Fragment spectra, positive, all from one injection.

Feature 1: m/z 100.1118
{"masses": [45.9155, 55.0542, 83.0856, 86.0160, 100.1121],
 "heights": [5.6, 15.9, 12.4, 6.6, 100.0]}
Composition C6H14N+; not identified further. Confidence 1.00. tR 926 s. CE 50.
Annotated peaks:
  55.0542 = C4H7+ loss of C2H7N
  83.0856 = C6H11+ loss of NH3
  100.1121 = precursor

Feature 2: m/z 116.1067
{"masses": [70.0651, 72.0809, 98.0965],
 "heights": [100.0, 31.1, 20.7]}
Composition C6H14NO+; not identified further. Confidence 1.00. tR 926 s. CE 50.
Annotated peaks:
  70.0651 = C4H8N+ loss of C2H6O
  72.0809 = C4H10N+ loss of C2H4O
  98.0965 = C6H12N+ loss of H2O

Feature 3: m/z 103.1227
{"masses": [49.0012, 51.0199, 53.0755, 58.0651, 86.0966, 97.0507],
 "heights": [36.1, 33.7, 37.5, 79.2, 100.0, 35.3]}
Ion C5H15N2+, likely [M+H]+ of C5H14N2; structure open. Confidence 0.99. tR 926 s. CE 50.
Annotated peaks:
  58.0651 = C3H8N+ loss of C2H7N
  86.0966 = C5H12N+ loss of NH3
Ranked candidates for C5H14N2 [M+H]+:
  Dimethylaminopropylamine, CN(C)CCCN 0.27
  Cadaverine, NCCCCCN 0.05
  not listed 0.68

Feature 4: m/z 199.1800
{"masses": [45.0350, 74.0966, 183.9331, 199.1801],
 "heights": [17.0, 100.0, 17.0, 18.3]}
Composition C11H23N2O+; not identified further. Confidence 0.90. tR 927 s. CE 50.
Annotated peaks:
  74.0966 = C4H12N+ loss of C7H11NO
  199.1801 = precursor

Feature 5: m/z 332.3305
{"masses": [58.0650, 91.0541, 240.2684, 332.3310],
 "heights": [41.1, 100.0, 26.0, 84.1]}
Benzyl-dimethyl-tetradecylammonium, CCCCCCCCCCCCCC[N+](C)(C)Cc1ccccc1 or a close isomer (C23H42N, [M]+). Likely class: Benzene and substituted derivatives. Confidence 0.97. tR 927 s. CE 50.
Annotated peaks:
  58.0650 = C3H8N+
  91.0541 = C7H7+
  240.2684 = C16H34N+ loss of C7H8
  332.3310 = precursor
Ranked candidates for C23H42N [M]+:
  Benzyl-dimethyl-tetradecylammonium, CCCCCCCCCCCCCC[N+](C)(C)Cc1ccccc1 0.97
  not listed 0.03

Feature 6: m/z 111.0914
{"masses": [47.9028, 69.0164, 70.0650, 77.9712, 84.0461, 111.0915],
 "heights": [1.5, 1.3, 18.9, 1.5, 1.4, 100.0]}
Composition C6H11N2+; not identified further. Confidence 0.99. tR 928 s. CE 50.
Annotated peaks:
  70.0650 = C4H8N+ loss of C2H3N
  111.0915 = precursor

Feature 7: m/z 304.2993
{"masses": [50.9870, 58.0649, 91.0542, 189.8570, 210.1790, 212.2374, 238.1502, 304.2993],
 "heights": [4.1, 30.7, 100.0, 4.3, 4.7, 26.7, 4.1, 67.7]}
Composition C21H38N+; not identified further. Likely class: Benzene and substituted derivatives. Confidence 1.00. tR 928 s. CE 50.
Annotated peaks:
  58.0649 = C3H8N+
  91.0542 = C7H7+
  212.2374 = C14H30N+ loss of C7H8
  304.2993 = precursor

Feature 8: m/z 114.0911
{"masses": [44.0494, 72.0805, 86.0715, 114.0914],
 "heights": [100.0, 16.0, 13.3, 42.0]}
Composition C6H12NO+; not identified further. Confidence 0.99. tR 929 s. CE 50.
Annotated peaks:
  44.0494 = C2H6N+ loss of C4H6O
  72.0805 = C4H10N+ loss of C2H2O
  114.0914 = precursor

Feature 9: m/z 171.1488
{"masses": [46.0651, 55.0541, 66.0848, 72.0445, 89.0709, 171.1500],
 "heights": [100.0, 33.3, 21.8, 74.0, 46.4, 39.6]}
Ion C9H19N2O+, likely [M+H]+ of C9H18N2O; structure open. Confidence 0.99. tR 929 s. CE 50.
Annotated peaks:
  46.0651 = C2H8N+ loss of C7H11NO
  55.0541 = C4H7+ loss of C5H12N2O
  72.0445 = C3H6NO+ loss of C6H13N
  89.0709 = C3H9N2O+ loss of C6H10
  171.1500 = precursor
Ranked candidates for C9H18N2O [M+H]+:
  3-Cyclohexyl-1,1-dimethylurea, CN(C)C(=O)NC1CCCCC1 0.31
  not listed 0.69

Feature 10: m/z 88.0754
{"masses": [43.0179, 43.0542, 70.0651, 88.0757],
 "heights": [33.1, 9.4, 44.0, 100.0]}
Ion C4H10NO+, likely [M+H]+ of C4H9NO; structure open. Confidence 0.93. tR 930 s. CE 50.
Annotated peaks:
  43.0179 = C2H3O+ loss of C2H7N
  43.0542 = C3H7+ loss of CH3NO
  70.0651 = C4H8N+ loss of H2O
  88.0757 = precursor

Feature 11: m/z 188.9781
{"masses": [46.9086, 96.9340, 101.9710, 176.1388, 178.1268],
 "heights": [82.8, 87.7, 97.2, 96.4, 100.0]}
No confident match or formula. tR 930 s. CE 50.

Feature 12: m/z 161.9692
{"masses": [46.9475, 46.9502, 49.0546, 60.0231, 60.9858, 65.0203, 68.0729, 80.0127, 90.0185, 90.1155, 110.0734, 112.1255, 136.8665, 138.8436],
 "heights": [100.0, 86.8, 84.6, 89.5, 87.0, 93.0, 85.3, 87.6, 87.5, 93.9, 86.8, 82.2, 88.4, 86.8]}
No confident match or formula. tR 930 s. CE 50.

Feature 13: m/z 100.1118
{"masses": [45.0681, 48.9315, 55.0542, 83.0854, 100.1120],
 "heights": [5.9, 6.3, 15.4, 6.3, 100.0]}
Composition C6H14N+; not identified further. Confidence 1.00. tR 930 s. CE 50.
Annotated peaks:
  55.0542 = C4H7+ loss of C2H7N
  83.0854 = C6H11+ loss of NH3
  100.1120 = precursor

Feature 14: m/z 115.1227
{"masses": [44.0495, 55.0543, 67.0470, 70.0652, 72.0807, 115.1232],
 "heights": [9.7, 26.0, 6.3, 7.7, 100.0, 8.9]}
Ion C6H15N2+, likely [M+H]+ of C6H14N2; structure open. Confidence 0.74. tR 930 s. CE 50.
Annotated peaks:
  44.0495 = C2H6N+ loss of C4H9N
  55.0543 = C4H7+ loss of C2H8N2
  70.0652 = C4H8N+ loss of C2H7N
  72.0807 = C4H10N+ loss of C2H5N
  115.1232 = precursor
Ranked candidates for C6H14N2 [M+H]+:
  2,4,5-trimethylimidazolidine, CC1NC(C)C(C)N1 0.05
  2-methyl-1,3-diazepane, CC1NCCCCN1 0.04
  N'-ethenylbutane-1,4-diamine, C=CNCCCCN 0.04
  2-(aziridin-1-yl)-2-methylpropan-1-amine, CC(C)(CN)N1CC1 0.03
  not listed 0.84

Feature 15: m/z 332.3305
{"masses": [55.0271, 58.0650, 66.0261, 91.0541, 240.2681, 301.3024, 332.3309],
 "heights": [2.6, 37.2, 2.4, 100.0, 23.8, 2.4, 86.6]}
Composition C23H42N+; not identified further. Confidence 1.00. tR 932 s. CE 50.
Annotated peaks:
  58.0650 = C3H8N+
  91.0541 = C7H7+
  240.2681 = C16H34N+ loss of C7H8
  332.3309 = precursor

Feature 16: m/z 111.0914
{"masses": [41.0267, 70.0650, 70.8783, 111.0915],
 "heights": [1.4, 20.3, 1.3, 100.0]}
Composition C6H11N2+; not identified further. Confidence 0.98. tR 932 s. CE 50.
Annotated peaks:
  70.0650 = C4H8N+ loss of C2H3N
  111.0915 = precursor

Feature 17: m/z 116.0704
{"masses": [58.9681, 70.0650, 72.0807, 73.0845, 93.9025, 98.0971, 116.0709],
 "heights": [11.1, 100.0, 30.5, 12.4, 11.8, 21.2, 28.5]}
C5H9NO2, seen as [M+H]+; assigned to Proline, O=C(O)C1CCCN1. Confidence 0.92. tR 932 s. CE 50.
Annotated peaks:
  70.0650 = C4H8N+ pyrrolinium (proline/pyrrolidine immonium)
  72.0807 = C4H10N+ loss of CO2
  116.0709 = precursor
Ranked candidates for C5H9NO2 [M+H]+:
  Proline, O=C(O)C1CCCN1 0.92
  not listed 0.08

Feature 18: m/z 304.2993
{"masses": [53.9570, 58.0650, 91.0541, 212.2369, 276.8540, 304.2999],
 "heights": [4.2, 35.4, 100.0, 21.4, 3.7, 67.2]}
Composition C21H38N+; not identified further. Confidence 1.00. tR 933 s. CE 50.
Annotated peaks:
  58.0650 = C3H8N+
  91.0541 = C7H7+
  212.2369 = C14H30N+ loss of C7H8
  304.2999 = precursor

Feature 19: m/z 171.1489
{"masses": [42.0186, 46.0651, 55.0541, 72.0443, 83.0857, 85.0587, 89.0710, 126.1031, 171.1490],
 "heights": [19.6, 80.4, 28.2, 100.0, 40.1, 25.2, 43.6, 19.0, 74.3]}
C9H18N2O, seen as [M+H]+; assigned to 3-Cyclohexyl-1,1-dimethylurea, CN(C)C(=O)NC1CCCCC1. Likely class: Organic carbonic acids and derivatives. Confidence 0.91. tR 934 s. CE 50.
Annotated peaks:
  46.0651 = C2H8N+ loss of C7H11NO
  55.0541 = C4H7+ loss of C5H12N2O
  72.0443 = C3H6NO+ loss of C6H13N
  83.0857 = C6H11+ from *C1CCCCC1
  89.0710 = C3H9N2O+ loss of C6H10
  171.1490 = precursor
Ranked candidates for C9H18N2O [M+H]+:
  3-Cyclohexyl-1,1-dimethylurea, CN(C)C(=O)NC1CCCCC1 0.91
  not listed 0.09

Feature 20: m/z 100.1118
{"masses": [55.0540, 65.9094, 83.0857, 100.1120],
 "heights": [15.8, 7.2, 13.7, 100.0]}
Composition C6H14N+; not identified further. Confidence 1.00. tR 935 s. CE 50.
Annotated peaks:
  55.0540 = C4H7+ loss of C2H7N
  83.0857 = C6H11+ loss of NH3
  100.1120 = precursor

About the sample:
Mass spectrometer: Thermo Orbitrap Exploris 240
Run type: blank
Project: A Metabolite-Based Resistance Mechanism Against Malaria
